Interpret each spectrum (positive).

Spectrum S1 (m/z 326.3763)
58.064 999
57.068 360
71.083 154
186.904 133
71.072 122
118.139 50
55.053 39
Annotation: Composition C22H48N+; not identified further. (p = 1.00). tR 3.3 min.
Assigned peaks: 58.064 C3H8N+ | 57.068 C4H9+

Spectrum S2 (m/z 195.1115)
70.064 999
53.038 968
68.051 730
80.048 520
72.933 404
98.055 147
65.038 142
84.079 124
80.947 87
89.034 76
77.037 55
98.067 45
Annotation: Composition C10H15N2O2+; not identified further. (p = 1.00). tR 0.9 min.
Assigned peaks: 89.034 C2H5N2O2+ | 84.079 C5H10N+ | 80.048 C5H6N+ | 77.037 C6H5+ | 70.064 C4H8N+ | 68.051 C4H6N+ | 65.038 C5H5+ | 53.038 C4H5+

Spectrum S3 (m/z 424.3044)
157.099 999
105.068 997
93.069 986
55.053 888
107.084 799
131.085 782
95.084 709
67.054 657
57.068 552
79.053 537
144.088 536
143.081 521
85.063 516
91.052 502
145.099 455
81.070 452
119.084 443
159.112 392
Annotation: Composition C24H42NO5+; not identified further. (p = 0.97). tR 2.0 min.
Assigned peaks: 157.099 C12H13+ | 131.085 C10H11+ | 119.084 C9H11+ | 107.084 C8H11+ | 105.068 C8H9+ | 95.084 C7H11+ | 93.069 C7H9+ | 85.063 C5H9O+ | 81.070 C6H9+ | 79.053 C6H7+ | 67.054 C5H7+ | 55.053 C4H7+

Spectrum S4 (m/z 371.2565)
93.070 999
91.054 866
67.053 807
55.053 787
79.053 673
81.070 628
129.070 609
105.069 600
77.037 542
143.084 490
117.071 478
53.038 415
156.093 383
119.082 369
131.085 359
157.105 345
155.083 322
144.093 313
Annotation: Likely formula C24H34O3 ([M+H]+, ion C24H35O3+). (p = 0.79). tR 2.0 min.
Assigned peaks: 143.084 C11H11+ | 131.085 C10H11+ | 129.070 C10H9+ | 117.071 C9H9+ | 105.069 C8H9+ | 93.070 C7H9+ | 91.054 C7H7+ | 81.070 C6H9+ | 79.053 C6H7+ | 77.037 C6H5+ | 67.053 C5H7+ | 55.053 C4H7+ | 53.038 C4H5+

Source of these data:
Organism: Antarctic bacteria
Instrument: Agilent QTOF
Preparation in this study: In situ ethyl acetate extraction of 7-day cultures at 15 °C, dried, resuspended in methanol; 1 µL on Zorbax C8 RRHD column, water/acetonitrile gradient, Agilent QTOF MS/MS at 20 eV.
Medium: CGA
Project: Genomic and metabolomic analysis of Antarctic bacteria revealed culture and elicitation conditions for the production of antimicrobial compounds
Tags: Metabolome, Antarctic, Bacteria
